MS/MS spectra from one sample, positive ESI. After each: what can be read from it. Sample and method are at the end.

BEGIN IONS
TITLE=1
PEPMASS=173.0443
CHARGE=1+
57.0337 17 C3H5O+ (C4H4O4 lost)
57.0701 19 C4H9+ (C3O5 lost)
67.0544 23 C5H7+ (C2H2O5 lost)
69.0335 30 C4H5O+ (C3H4O4 lost)
71.0491 43 C4H7O+ (C3H2O4 lost)
81.0335 62 C5H5O+ (C2H4O4 lost)
81.0698 28
84.0443 20
85.0283 44 C4H5O2+ (C3H4O3 lost)
95.0855 32
99.0439 52 C5H7O2+ (C2H2O3 lost)
109.1013 19
113.0231 100 C5H5O3+ (C2H4O2 lost)
113.0594 32
127.0393 18 C6H7O3+ (CH2O2 lost)
141.0178 18 C6H5O4+ (CH4O lost)
149.9610 45
173.0443 46 C7H9O5+ precursor
END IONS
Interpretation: Best ion formula, uncertain: C7H9O5+. Retention 7 s.

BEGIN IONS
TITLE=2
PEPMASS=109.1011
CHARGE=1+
53.0389 19 C4H5+ (C4H8 lost)
55.0545 6 C4H7+ (C4H6 lost)
65.0387 3
67.0543 100 C5H7+ (C3H6 lost)
67.9349 9
68.0576 4
69.0700 4
79.0541 21 C6H7+ (C2H6 lost)
80.0575 5
81.0334 60
81.0698 56 C6H9+ (C2H4 lost)
82.0651 7
82.0730 4
87.0039 23
91.0541 4
96.0092 3
107.0855 5
109.1011 99 C8H13+ precursor
END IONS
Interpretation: The ion is C8H13+. Retention 7 s.

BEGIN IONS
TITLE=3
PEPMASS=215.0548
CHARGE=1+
57.0700 14
67.0544 15 C5H7+ (C4H4O6 lost)
69.0700 16 C5H9+ (C4H2O6 lost)
73.0284 39 C3H5O2+ (C6H6O4 lost)
81.0698 29 C6H9+ (C3H2O6 lost)
95.0854 66
97.0645 14 C6H9O+ (C3H2O5 lost)
99.0440 41 C5H7O2+ (C4H4O4 lost)
109.1011 17
127.0388 100 C6H7O3+ (C3H4O3 lost)
127.1117 16
131.0702 22 C6H11O3+ (C3O3 lost)
144.0651 18
155.0336 40 C7H7O4+ (C2H4O2 lost)
159.0649 93 C7H11O4+ (C2O2 lost)
172.0364 19 C7H8O5+•
187.0601 15 C8H11O5+ (CO lost)
215.0546 33 C9H11O6+ precursor
END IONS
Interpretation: The ion is C9H11O6+. Retention 7 s.

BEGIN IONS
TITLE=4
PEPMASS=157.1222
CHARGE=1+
55.0545 63 C4H7+ (C5H10O2 lost)
69.0698 100 C5H9+ (C4H8O2 lost)
81.0698 31 C6H9+ (C3H8O2 lost)
83.0490 42 C5H7O+ (C4H10O lost)
83.0854 66 C6H11+ (C3H6O2 lost)
93.0698 52 C7H9+ (C2H8O2 lost)
95.0854 33 C7H11+ (C2H6O2 lost)
97.0284 37
97.0647 73 C6H9O+ (C3H8O lost)
97.1010 42 C7H13+ (C2H4O2 lost)
111.0439 39
111.0803 55 C7H11O+ (C2H6O lost)
115.9639 36
121.1010 28 C9H13+ (2 H2O lost)
125.0024 53
139.0752 52
139.1115 36 C9H15O+ (H2O lost)
157.1219 32 C9H17O2+ precursor
END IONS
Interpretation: Ion C9H17O2+, likely [M+H]+ of C9H16O2; structure open. Likely class: Lactones. Retention 6 s.
Candidates for C9H16O2 [M+H]+, with the chance of each: Hept-trans-2-en-1-yl acetate, CCCCC=CCOC(C)=O (7%); hex-2-en-1-yl propanoate, CCCC=CCOC(=O)CC (6%); Delta-nonalactone, CCCCC1CCCC(=O)O1 (4%); Allyl hexanoate, C=CCOC(=O)CCCCC (3%); none of these (80%)

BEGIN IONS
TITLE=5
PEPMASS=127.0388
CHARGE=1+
53.0389 9 C4H5+ (C2H2O3 lost)
55.0545 8 C4H7+ (C2O3 lost)
57.0337 7 C3H5O+ (C3H2O2 lost)
67.0542 12
69.0335 15 C4H5O+ (C2H2O2 lost)
71.0491 14 C4H7O+ (C2O2 lost)
81.0334 26 C5H5O+ (CH2O2 lost)
81.0698 35
82.0649 6
83.0490 17 C5H7O+ (CO2 lost)
85.0283 8 C4H5O2+ (C2H2O lost)
85.0646 13
99.0439 25 C5H7O2+ (CO lost)
99.0803 5
109.0283 41 C6H5O2+ (H2O lost)
109.0646 13
109.1010 12
127.0388 100 C6H7O3+ precursor
END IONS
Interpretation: The ion is C6H7O3+. Retention 4 s.

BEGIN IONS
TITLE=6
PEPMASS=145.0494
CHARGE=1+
57.0337 25 C3H5O+ (C3H4O3 lost)
60.0447 19
69.0335 35 C4H5O+ (C2H4O3 lost)
71.0491 34 C4H7O+ (C2H2O3 lost)
81.0334 25 C5H5O+ (CH2O2 + H2O lost)
83.0126 55 C4H3O2+ (C2H6O2 lost)
83.0490 15 C5H7O+ (CH2O3 lost)
85.0283 100 C4H5O2+ (C2H4O2 lost)
97.0283 27 C5H5O2+ (CH4O2 lost)
99.0439 72 C5H7O2+ (CH2O2 lost)
99.0552 13
101.0231 20 C4H5O3+ (C2H4O lost)
113.0233 12 C5H5O3+ (CH4O lost)
118.9674 25
121.9660 37
122.0193 25
127.0389 38 C6H7O3+ (H2O lost)
145.0496 91 C6H9O4+ precursor
END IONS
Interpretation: The ion is C6H9O4+. Retention 5 s.

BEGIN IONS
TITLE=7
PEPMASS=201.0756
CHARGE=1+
57.0701 15 C4H9+ (C5H4O5 lost)
69.0699 9 C5H9+ (C4H4O5 lost)
81.0698 21 C6H9+ (C3H4O5 lost)
85.0283 13 C4H5O2+ (C5H8O3 lost)
95.0491 13 C6H7O+ (C3H6O4 lost)
95.0853 16 C7H11+ (C2H2O5 lost)
99.0441 11 C5H7O2+ (C4H6O3 lost)
109.1011 9
113.0231 24 C5H5O3+ (C4H8O2 lost)
113.0595 13 C6H9O2+ (C3H4O3 lost)
114.0548 15
141.0180 73 C6H5O4+ (C3H8O lost)
141.0545 30 C7H9O3+ (C2H4O2 lost)
155.9743 15
169.0492 100 C8H9O4+ (CH4O lost)
177.9559 13
183.0653 20 C9H11O4+ (H2O lost)
187.0237 25
END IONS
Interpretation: The ion is C9H13O5+. Retention 7 s.

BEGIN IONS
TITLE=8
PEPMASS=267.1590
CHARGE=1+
57.0701 36 C4H9+
67.0543 22 C5H7+
69.0700 21 C5H9+ (C10H14O4 lost)
71.0854 21 C5H11+ (C10H12O4 lost)
73.0284 85 C3H5O2+ (C12H18O2 lost)
81.0697 30 C6H9+ (C9H14O4 lost)
89.0596 100
95.0856 50 C7H11+ (C8H12O4 lost)
97.1010 22 C7H13+ (C8H10O4 lost)
99.0440 40 C5H7O2+ (C10H16O2 lost)
109.1011 30 C8H13+ (C7H10O4 lost)
133.0856 48
172.9770 24
191.1059 27 C12H15O2+ (C3H8O2 lost)
209.1172 49 C12H17O3+ (C3H6O lost)
249.1121 21
249.1480 33 C15H21O3+ (H2O lost)
267.1593 27 C15H23O4+ precursor
END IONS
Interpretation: The ion is C15H23O4+. Retention 7 s.

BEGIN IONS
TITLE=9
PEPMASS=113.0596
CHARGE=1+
57.0338 5 C3H5O+ (C3H4O lost)
67.0179 3 C4H3O+ (C2H6O lost)
67.0543 14 C5H7+ (CH2O2 lost)
69.0335 58 C4H5O+ (C2H4O lost)
69.0699 4 C5H9+ (CO2 lost)
70.0525 3
71.0491 7 C4H7O+ (C2H2O lost)
72.9371 11
79.0541 4
85.0283 3 C4H5O2+ (C2H4 lost)
85.0647 3 C5H9O+ (CO lost)
86.0599 3
90.9476 7
95.0127 3
95.0490 10 C6H7O+ (H2O lost)
95.0854 7
96.0806 4
113.0595 100 C6H9O2+ precursor
END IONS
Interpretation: The ion is C6H9O2+. Retention 3 s.
Candidates for C6H10O3 [M+H-H2O]+, with the chance of each: (Hydroxyethyl)methacrylate, C=C(C)C(=O)OCCO (14%); none of these (86%)

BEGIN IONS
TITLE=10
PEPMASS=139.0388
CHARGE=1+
55.0181 5 C3H3O+ (C4H4O2 lost)
55.0545 5 C4H7+ (C3O3 lost)
65.0387 23 C5H5+ (C2H2O3 lost)
67.0544 4 C5H7+ (C2O3 lost)
68.9971 9 C3HO2+ (C4H6O lost)
83.0490 17 C5H7O+ (C2O2 lost)
93.0698 10
95.0490 6 C6H7O+ (CO2 lost)
97.0647 12
111.0439 100 C6H7O2+ (CO lost)
111.0803 5
111.9681 4
112.0473 4
116.9720 10
121.0282 9 C7H5O2+ (H2O lost)
121.0394 7
121.0646 4
139.0389 41 C7H7O3+ precursor
END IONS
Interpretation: The ion is C7H7O3+. Retention 3 s.

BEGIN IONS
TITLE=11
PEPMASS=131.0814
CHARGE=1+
57.0337 15 C3H5O+ (C2H6N2O lost)
59.0491 8 C3H7O+ (C2H4N2O lost)
69.0698 11
85.0282 23 C4H5O2+ (CH6N2 lost)
85.0759 72 C4H9N2+ (CH2O2 lost)
86.0599 23 C4H8NO+ (CH3NO lost)
87.0036 8
87.0439 9 C4H7O2+ (CH4N2 lost)
88.0041 54
89.0595 9 C4H9O2+ (CH2N2 lost)
90.0548 43 C3H8NO2+ (C2H3N lost)
95.0854 13
97.0095 46
103.0541 37
114.0548 25 C5H8NO2+ (NH3 lost)
115.9637 10
125.9607 9
131.0811 100 C5H11N2O2+ precursor
END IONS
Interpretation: The ion is C5H11N2O2+. Retention 5 s.

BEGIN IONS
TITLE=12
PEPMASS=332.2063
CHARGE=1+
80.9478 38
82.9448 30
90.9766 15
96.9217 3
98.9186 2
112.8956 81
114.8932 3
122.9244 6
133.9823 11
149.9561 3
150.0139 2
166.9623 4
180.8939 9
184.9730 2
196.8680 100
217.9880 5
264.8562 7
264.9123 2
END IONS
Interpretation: No annotation. Retention 14 s.

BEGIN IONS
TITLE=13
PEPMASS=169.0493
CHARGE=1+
72.0443 5
81.0334 7 C5H5O+ (C3H4O3 lost)
81.0698 6 C6H9+ (C2O4 lost)
95.0854 8
109.0283 37 C6H5O2+ (C2H4O2 lost)
109.0646 6
109.1010 4
111.0438 9 C6H7O2+ (C2H2O2 lost)
123.0802 7
125.0595 4 C7H9O2+ (CO2 lost)
126.0309 16 C6H6O3+•
127.0392 4
141.0544 100 C7H9O3+ (CO lost)
142.0578 5
151.0752 4
154.0258 7
155.0338 4
169.0493 82 C8H9O4+ precursor
END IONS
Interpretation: The ion is C8H9O4+. Retention 3 s.

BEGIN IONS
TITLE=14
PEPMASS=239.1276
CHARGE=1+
57.0701 55 C4H9+ (C9H10O4 lost)
69.0699 26 C5H9+ (C8H10O4 lost)
71.0854 25 C5H11+ (C8H8O4 lost)
81.0697 40 C6H9+ (C7H10O4 lost)
83.0854 26 C6H11+ (C7H8O4 lost)
89.0596 100 C4H9O2+ (C9H10O2 lost)
95.0492 42 C6H7O+ (C7H12O3 lost)
95.0854 69 C7H11+ (C6H8O4 lost)
109.0647 29 C7H9O+ (C6H10O3 lost)
109.1011 45 C8H13+ (C5H6O4 lost)
123.1163 22 C9H15+ (C4H4O4 lost)
126.9718 39
133.0857 42 C6H13O3+ (C7H6O lost)
144.9824 41
153.0912 38 C9H13O2+ (C4H6O2 lost)
161.0957 22 C11H13O+ (C2H6O3 lost)
221.1169 33 C13H17O3+ (H2O lost)
239.1259 26 C13H19O4+ precursor
END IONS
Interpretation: Ion C13H19O4+, likely [M+H]+ of C13H18O4; structure open. Retention 7 s.

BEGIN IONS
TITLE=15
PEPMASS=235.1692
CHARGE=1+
57.0701 14 C4H9+ (C11H14O2 lost)
67.0543 3 C5H7+ (C10H16O2 lost)
69.0700 3 C5H9+ (C10H14O2 lost)
95.0488 3 C6H7O+ (C9H16O lost)
95.0853 8 C7H11+ (C8H12O2 lost)
101.0597 8 C5H9O2+ (C10H14 lost)
105.0700 7 C8H9+ (C7H14O2 lost)
107.0848 3 C8H11+ (C7H12O2 lost)
109.1012 3 C8H13+ (C7H10O2 lost)
113.9635 7
119.0854 3 C9H11+ (C6H12O2 lost)
131.9742 3
135.0803 5 C9H11O+ (C6H12O lost)
177.0904 3 C11H13O2+ (C4H10 lost)
179.1062 17 C11H15O2+ (C4H8 lost)
217.1208 3
217.1947 5
235.1687 100 C15H23O2+ precursor
END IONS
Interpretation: The ion is C15H23O2+. Retention 9 s.

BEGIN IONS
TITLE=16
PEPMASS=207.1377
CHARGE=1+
71.0491 35 C4H7O+ (C9H12O lost)
81.0695 20 C6H9+ (C7H10O2 lost)
85.0282 18 C4H5O2+ (C9H14 lost)
95.0854 40 C7H11+ (C6H8O2 lost)
105.0698 21 C8H9+ (C5H10O2 lost)
107.0854 34 C8H11+ (C5H8O2 lost)
109.0644 25 C7H9O+ (C6H10O lost)
119.0853 19 C9H11+ (C4H8O2 lost)
123.0803 47 C8H11O+ (C5H8O lost)
123.1167 18 C9H15+ (C4H4O2 lost)
137.0958 69 C9H13O+ (C4H6O lost)
147.1169 25 C11H15+ (C2H4O2 lost)
149.0958 69 C10H13O+ (C3H6O lost)
161.0592 35
161.0961 21 C11H13O+ (C2H6O lost)
165.1269 22 C11H17O+ (C2H2O lost)
189.1274 25 C13H17O+ (H2O lost)
207.1376 100 C13H19O2+ precursor
END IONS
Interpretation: The ion is C13H19O2+. Retention 5 s.

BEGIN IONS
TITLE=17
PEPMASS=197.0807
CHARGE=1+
57.0701 25 C4H9+ (C6H4O4 lost)
67.0543 25 C5H7+ (C5H6O4 lost)
71.0491 29 C4H7O+ (C6H6O3 lost)
73.0283 33 C3H5O2+ (C7H8O2 lost)
81.0698 51 C6H9+ (C4H4O4 lost)
95.0490 36 C6H7O+ (C4H6O3 lost)
95.0854 51 C7H11+ (C3H2O4 lost)
99.0438 27 C5H7O2+ (C5H6O2 lost)
109.0646 59 C7H9O+ (C3H4O3 lost)
109.1010 33 C8H13+ (C2O4 lost)
125.0595 42 C7H9O2+ (C3H4O2 lost)
137.0596 86 C8H9O2+ (C2H4O2 lost)
151.0388 100 C8H7O3+ (C2H6O lost)
151.0750 39 C9H11O2+ (CH2O2 lost)
165.0546 27 C9H9O3+ (CH4O lost)
179.0699 56 C10H11O3+ (H2O lost)
179.1061 30
197.0805 46 C10H13O4+ precursor
END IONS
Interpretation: Ion C10H13O4+, likely [M+H]+ of C10H12O4; structure open. Retention 6 s.

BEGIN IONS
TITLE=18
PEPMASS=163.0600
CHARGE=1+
57.0337 6 C3H5O+ (C3H6O4 lost)
69.0335 41 C4H5O+ (C2H6O4 lost)
71.0491 14 C4H7O+ (C2H4O4 lost)
73.0283 8 C3H5O2+ (C3H6O3 lost)
81.0334 7 C5H5O+ (CH6O4 lost)
83.0126 17 C4H3O2+ (C2H8O3 lost)
83.0490 20 C5H7O+ (CH4O4 lost)
85.0282 5 C4H5O2+ (C2H6O3 lost)
87.0440 10 C4H7O2+ (C2H4O3 lost)
99.0439 50 C5H7O2+ (CH2O2 + H2O lost)
105.0334 93
107.0490 6
107.0853 6
117.0545 100 C5H9O3+ (CH2O2 lost)
121.1010 6
127.0388 7 C6H7O3+ (2 H2O lost)
131.0490 24
135.0803 6
END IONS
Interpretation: The ion is C6H11O5+. Retention 4 s.

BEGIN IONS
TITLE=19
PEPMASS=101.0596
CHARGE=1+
55.0181 10 C3H3O+ (C2H6O lost)
55.0545 100 C4H7+ (CH2O2 lost)
56.0497 15
56.0578 3
57.0337 3
58.0527 3
58.0653 3
59.0493 31 C3H7O+ (C2H2O lost)
59.0606 26
60.0445 7
60.0809 8
72.0443 11
73.0283 3
74.0600 6
83.0239 3
83.0490 56 C5H7O+ (H2O lost)
83.0854 3
101.0596 38 C5H9O2+ precursor
END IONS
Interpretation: Ion C5H9O2+, likely [M+H]+ of C5H8O2; structure open. Retention 5 s.
Candidates for C5H8O2 [M+H]+, with the chance of each: 5-valerolactone, O=C1CCCCO1 (24%); pent-2-enoic acid, CCC=CC(=O)O (11%); 4-ethyloxetan-2-one, CCC1CC(=O)O1 (3%); Cyclobutanecarboxylic acid, O=C(O)C1CCC1 (3%); none of these (59%)

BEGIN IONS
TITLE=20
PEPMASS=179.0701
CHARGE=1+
55.0181 21 C3H3O+ (C7H8O2 lost)
73.0283 33 C3H5O2+ (C7H6O lost)
91.0541 13 C7H7+ (C3H4O3 lost)
95.0492 10 C6H7O+ (C4H4O2 lost)
95.0602 19
105.0334 97 C7H5O+ (C3H6O2 lost)
105.0698 12 C8H9+ (C2H2O3 lost)
109.1010 9
119.0491 46 C8H7O+ (C2H4O2 lost)
133.0647 15 C9H9O+ (CH2O2 lost)
133.1012 10
137.0598 14 C8H9O2+ (C2H2O lost)
137.0820 91
147.0438 100 C9H7O2+ (CH4O lost)
151.0750 15 C9H11O2+ (CO lost)
161.0596 30 C10H9O2+ (H2O lost)
161.0960 10
179.0698 60 C10H11O3+ precursor
END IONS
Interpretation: The ion is C10H11O3+. Retention 5 s.

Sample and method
Source given for the study: built environment
Mass spectrometer: Q Exactive
This injection: extract: 50% ethanol; method: C18 positive ESI Q Exactive Plus; surface location: stair_handrail; setting: research building; material: metal surface swab
Study: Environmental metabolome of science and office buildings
Keywords: built environment
Accession: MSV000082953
